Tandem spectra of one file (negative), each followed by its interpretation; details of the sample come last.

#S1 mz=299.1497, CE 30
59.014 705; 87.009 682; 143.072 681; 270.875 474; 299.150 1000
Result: The ion is C15H23O6-. tR 564 s.
Peaks: 59.014: C2H3O2- | 87.009: C3H3O3- | 143.072: C7H11O3- | 299.150: C15H23O6- precursor

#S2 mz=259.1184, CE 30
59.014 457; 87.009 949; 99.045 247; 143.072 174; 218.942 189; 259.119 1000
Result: The ion is C12H19O6-. tR 565 s.
Peaks: 59.014: C2H3O2- | 87.009: C3H3O3- | 99.045: C5H7O2- | 259.119: C12H19O6- precursor

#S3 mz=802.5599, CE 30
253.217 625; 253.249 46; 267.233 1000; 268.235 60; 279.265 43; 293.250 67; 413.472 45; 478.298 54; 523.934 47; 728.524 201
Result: Fragments are those of a phosphatidylcholine. Mass fits PC 16:1_17:1, C41H78NO8P, as [M+CH3COO]-. tR 565 s.
Peaks: 253.217: C16H29O2- | 267.233: C17H31O2- | 728.524: C40H75NO8P- (C3H6O2 lost)

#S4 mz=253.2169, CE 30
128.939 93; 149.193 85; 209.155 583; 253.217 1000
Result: The ion is C16H29O2-. May be an in-source fragment. tR 564 s.
Peaks: 209.155: C13H21O2- (C3H8 lost) | 253.217: C16H29O2- precursor

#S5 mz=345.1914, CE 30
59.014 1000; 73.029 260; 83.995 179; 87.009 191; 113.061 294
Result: The ion is C17H29O7-. tR 564 s.
Peaks: 59.014: C2H3O2- | 73.029: C3H5O2- | 87.009: C3H3O3- | 113.061: C6H9O2-

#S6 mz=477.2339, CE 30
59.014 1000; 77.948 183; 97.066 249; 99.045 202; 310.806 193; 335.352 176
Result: The ion is C22H37O11-. tR 564 s.
Peaks: 59.014: C2H3O2- | 97.066: C6H9O- | 99.045: C5H7O2-

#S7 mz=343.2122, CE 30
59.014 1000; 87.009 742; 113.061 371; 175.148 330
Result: The ion is C18H31O6-. tR 566 s.
Peaks: 59.014: C2H3O2- | 87.009: C3H3O3- | 113.061: C6H9O2-

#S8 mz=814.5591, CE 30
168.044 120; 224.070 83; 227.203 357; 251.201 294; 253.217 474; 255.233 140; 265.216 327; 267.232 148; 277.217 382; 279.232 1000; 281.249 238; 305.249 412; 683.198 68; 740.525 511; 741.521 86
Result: Lipid: PC 34:3 (C42H78NO8P, [M+CH3COO]-). tR 565 s.
Peaks: 168.044: C4H11NO4P- | 224.070: C7H15NO5P- | 251.201: C16H27O2- | 253.217: C16H29O2- | 255.233: C16H31O2- | 267.232: C17H31O2- | 277.217: C18H29O2- | 279.232: C18H31O2- | 281.249: C18H33O2- | 305.249: C20H33O2- | 740.525: C41H75NO8P- (C3H6O2 lost)

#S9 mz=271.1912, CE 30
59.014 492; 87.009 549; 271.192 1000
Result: The ion is C15H27O4-. tR 564 s.
Peaks: 59.014: C2H3O2- | 87.009: C3H3O3- | 271.192: C15H27O4- precursor

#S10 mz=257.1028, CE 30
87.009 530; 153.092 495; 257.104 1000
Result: The ion is C12H17O6-. tR 565 s.
Peaks: 87.009: C3H3O3- | 153.092: C9H13O2- | 257.104: C12H17O6- precursor

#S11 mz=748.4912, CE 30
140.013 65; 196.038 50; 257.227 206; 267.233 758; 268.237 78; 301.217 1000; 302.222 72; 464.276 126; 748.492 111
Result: [M-H]- of PE 17:1_20:5, C42H72NO8P (rule-based lipid annotation). Chain lengths come from the fragments; sn-positions and double-bond positions are open. tR 563 s.
Peaks: 140.013: C2H7NO4P- | 196.038: C5H11NO5P- | 257.227: C19H29- | 267.233: C17H31O2- | 301.217: C20H29O2- | 748.492: C42H71NO8P- precursor

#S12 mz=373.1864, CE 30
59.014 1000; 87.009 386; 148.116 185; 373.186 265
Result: The ion is C18H29O8-. tR 565 s.
Peaks: 59.014: C2H3O2- | 87.009: C3H3O3- | 373.186: C18H29O8- precursor

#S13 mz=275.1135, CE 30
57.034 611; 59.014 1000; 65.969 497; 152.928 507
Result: The ion is C12H19O7-. tR 563 s.
Peaks: 57.034: C3H5O- | 59.014: C2H3O2-

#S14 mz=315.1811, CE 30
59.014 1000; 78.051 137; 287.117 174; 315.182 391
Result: The ion is C16H27O6-. tR 564 s.
Peaks: 59.014: C2H3O2- | 315.182: C16H27O6- precursor

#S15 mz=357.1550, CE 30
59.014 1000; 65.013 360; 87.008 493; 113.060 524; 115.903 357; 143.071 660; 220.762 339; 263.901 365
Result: The ion is C17H25O8-. tR 564 s.
Peaks: 59.014: C2H3O2- | 87.008: C3H3O3- | 113.060: C6H9O2- | 143.071: C7H11O3-

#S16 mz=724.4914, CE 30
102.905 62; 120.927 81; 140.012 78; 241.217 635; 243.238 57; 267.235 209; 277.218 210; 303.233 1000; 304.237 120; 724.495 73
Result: Head-group and chain ions give phosphatidylethanolamine: PE 15:0_20:4, C40H72NO8P, [M-H]-. Chain lengths come from the fragments; sn-positions and double-bond positions are open. tR 564 s.
Peaks: 140.012: C2H7NO4P- | 241.217: C15H29O2- | 277.218: C18H29O2- | 303.233: C20H31O2- | 724.495: C40H71NO8P- precursor

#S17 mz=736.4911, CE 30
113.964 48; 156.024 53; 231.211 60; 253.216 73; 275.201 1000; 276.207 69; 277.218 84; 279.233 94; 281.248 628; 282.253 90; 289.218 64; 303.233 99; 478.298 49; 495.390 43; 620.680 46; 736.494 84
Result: Likely formula C41H72NO8P ([M-H]-, ion C41H71NO8P-). tR 565 s.
Peaks: 231.211: C17H27- | 253.216: C16H29O2- | 275.201: C18H27O2- | 277.218: C18H29O2- | 279.233: C18H31O2- | 281.248: C18H33O2- | 303.233: C20H31O2- | 736.494: C41H71NO8P- precursor

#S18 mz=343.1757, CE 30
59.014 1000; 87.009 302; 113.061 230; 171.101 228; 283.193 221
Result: The ion is C17H27O7-. tR 564 s.
Peaks: 59.014: C2H3O2- | 87.009: C3H3O3- | 113.061: C6H9O2-

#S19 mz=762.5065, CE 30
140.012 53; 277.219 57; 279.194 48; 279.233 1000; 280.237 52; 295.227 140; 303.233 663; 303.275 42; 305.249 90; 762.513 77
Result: Fragments are those of a phosphatidylethanolamine. Mass fits PE 18:2_20:4, C43H74NO8P, as [M-H]-. Double-bond positions are not determined. tR 562 s.
Peaks: 140.012: C2H7NO4P- | 279.233: C18H31O2- | 295.227: C18H31O3- | 303.233: C20H31O2- | 305.249: C20H33O2- | 762.513: C43H73NO8P- precursor

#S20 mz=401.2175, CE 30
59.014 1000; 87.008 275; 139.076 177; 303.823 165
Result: The ion is C20H33O8-. tR 565 s.
Peaks: 59.014: C2H3O2- | 87.008: C3H3O3- | 139.076: C8H11O2-

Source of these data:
Sample origin: Caenorhabditis elegans
MS platform: Thermo Orbitrap ID-X Tribrid
Preparation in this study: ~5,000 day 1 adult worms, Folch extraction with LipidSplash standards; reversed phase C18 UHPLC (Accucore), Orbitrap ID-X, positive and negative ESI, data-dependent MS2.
This injection: material: whole worms (day 1 adults); genotype: wild type; medium: NGM plates with OP50, 51 mM NaCl; time: day 1 adult; method: negative mode lipidomics, C18
Study: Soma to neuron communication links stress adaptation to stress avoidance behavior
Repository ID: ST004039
